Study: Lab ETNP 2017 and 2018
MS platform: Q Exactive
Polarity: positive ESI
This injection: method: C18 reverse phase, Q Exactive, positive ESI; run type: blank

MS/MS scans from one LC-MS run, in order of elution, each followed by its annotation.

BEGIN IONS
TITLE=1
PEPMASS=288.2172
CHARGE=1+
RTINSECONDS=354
288.217 100 precursor
242.212 52 C14H28NO2+ (loss of CH2O2)
198.222 10 C13H28N+ (loss of C2H2O4)
196.206 9 C13H26N+ (loss of C2H4O4)
128.144 36 C8H18N+ (loss of C7H12O4)
112.112 8 C7H14N+ (loss of C8H16O4)
99.081 4 C6H11O+ (loss of C9H19NO3)
81.070 4 C6H9+
END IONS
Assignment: Best ion formula, uncertain: C15H30NO4+.

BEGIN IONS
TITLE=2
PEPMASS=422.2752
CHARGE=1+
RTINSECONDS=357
422.275 56 precursor
404.265 26 C20H38NO7+ (loss of H2O)
376.270 6 C19H38NO6+ (loss of CH2O2)
202.143 10
156.139 5 C9H18NO+
144.102 100 C7H14NO2+
126.091 10 C7H12NO+
98.097 93 C6H12N+
87.044 18 C4H7O2+
END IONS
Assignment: Best ion formula, uncertain: C20H40NO8+. Another ion of the same compound would help confirm this.

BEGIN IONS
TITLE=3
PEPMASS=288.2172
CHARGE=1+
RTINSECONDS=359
288.217 100 precursor
270.244 3
242.212 51 C14H28NO2+ (loss of CH2O2)
198.222 8 C13H28N+ (loss of C2H2O4)
196.206 9 C13H26N+ (loss of C2H4O4)
128.144 38 C8H18N+ (loss of C7H12O4)
116.143 3 C7H18N+ (loss of C8H12O4)
112.112 7 C7H14N+ (loss of C8H16O4)
99.081 4 C6H11O+ (loss of C9H19NO3)
81.070 4 C6H9+
END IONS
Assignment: Best ion formula, uncertain: C15H30NO4+.

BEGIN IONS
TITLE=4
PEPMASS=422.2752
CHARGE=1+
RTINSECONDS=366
422.276 61 precursor
260.186 12 C13H26NO4+ (loss of C7H14O4)
202.144 55 C10H20NO3+
156.139 10 C9H18NO+
144.102 14 C7H14NO2+
98.097 100 C6H12N+
87.044 6 C4H7O2+
END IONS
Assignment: Best ion formula, uncertain: C20H40NO8+. Another ion of the same compound would help confirm this.

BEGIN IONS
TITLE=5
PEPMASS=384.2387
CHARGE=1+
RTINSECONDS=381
366.228 100 C20H32NO5+ (loss of H2O)
222.150 9 C13H20NO2+ (loss of C7H14O4)
205.144 5 C10H21O4+ (loss of C10H13NO2)
204.138 5 C13H18NO+ (loss of C7H16O5)
164.107 75 C10H14NO+
148.112 44 C10H14N+
147.102 10
146.097 43 C10H12N+
134.097 36 C9H12N+
117.091 9 C6H13O2+
89.060 32 C4H9O2+
87.044 43 C4H7O2+
END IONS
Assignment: The ion is C20H34NO6+.

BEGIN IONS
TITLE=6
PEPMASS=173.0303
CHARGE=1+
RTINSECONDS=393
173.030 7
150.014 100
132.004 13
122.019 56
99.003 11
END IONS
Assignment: Not annotated.

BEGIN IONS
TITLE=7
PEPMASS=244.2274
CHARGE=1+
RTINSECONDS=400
244.228 100 precursor
198.222 46 C13H28N+ (loss of CH2O2)
128.144 22 C8H18N+ (loss of C6H12O2)
116.144 2 C7H18N+ (loss of C7H12O2)
114.128 2 C7H16N+ (loss of C7H14O2)
83.086 12 C6H11+ (loss of C8H19NO2)
END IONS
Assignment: Likely formula C14H29NO2 ([M+H]+, ion C14H30NO2+). Class: Carboxylic acids and derivatives.

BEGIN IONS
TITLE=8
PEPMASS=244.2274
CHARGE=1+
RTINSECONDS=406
244.228 100 precursor
198.222 54 C13H28N+ (loss of CH2O2)
128.144 10 C8H18N+ (loss of C6H12O2)
116.144 2 C7H18N+ (loss of C7H12O2)
83.086 7 C6H11+ (loss of C8H19NO2)
END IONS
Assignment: Likely formula C14H29NO2 ([M+H]+, ion C14H30NO2+). Class: Carboxylic acids and derivatives.

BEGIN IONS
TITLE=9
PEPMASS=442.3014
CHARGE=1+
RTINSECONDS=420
424.269 5
233.139 8 C11H21O5+
205.144 6 C10H21O4+
147.102 13 C7H15O3+
117.091 6 C6H13O2+
89.060 28 C4H9O2+
87.044 100 C4H7O2+
END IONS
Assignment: Likely formula C20H40O9 ([M+NH4]+, ion C20H44NO9+).

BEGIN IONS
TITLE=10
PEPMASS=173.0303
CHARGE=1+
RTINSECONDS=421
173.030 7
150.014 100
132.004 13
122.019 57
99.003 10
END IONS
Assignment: No annotation.

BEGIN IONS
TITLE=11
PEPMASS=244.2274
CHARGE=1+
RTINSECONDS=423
244.228 100 precursor
198.222 92 C13H28N+ (loss of CH2O2)
128.144 17 C8H18N+ (loss of C6H12O2)
114.128 12 C7H16N+ (loss of C7H14O2)
83.086 9 C6H11+ (loss of C8H19NO2)
END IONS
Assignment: Likely formula C14H29NO2 ([M+H]+, ion C14H30NO2+). Class: Carboxylic acids and derivatives.

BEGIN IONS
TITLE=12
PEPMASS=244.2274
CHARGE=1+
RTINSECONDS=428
244.228 100 precursor
198.222 73 C13H28N+ (loss of CH2O2)
128.144 11 C8H18N+ (loss of C6H12O2)
114.128 7 C7H16N+ (loss of C7H14O2)
83.086 6 C6H11+ (loss of C8H19NO2)
END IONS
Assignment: Likely formula C14H29NO2 ([M+H]+, ion C14H30NO2+). Class: Carboxylic acids and derivatives.
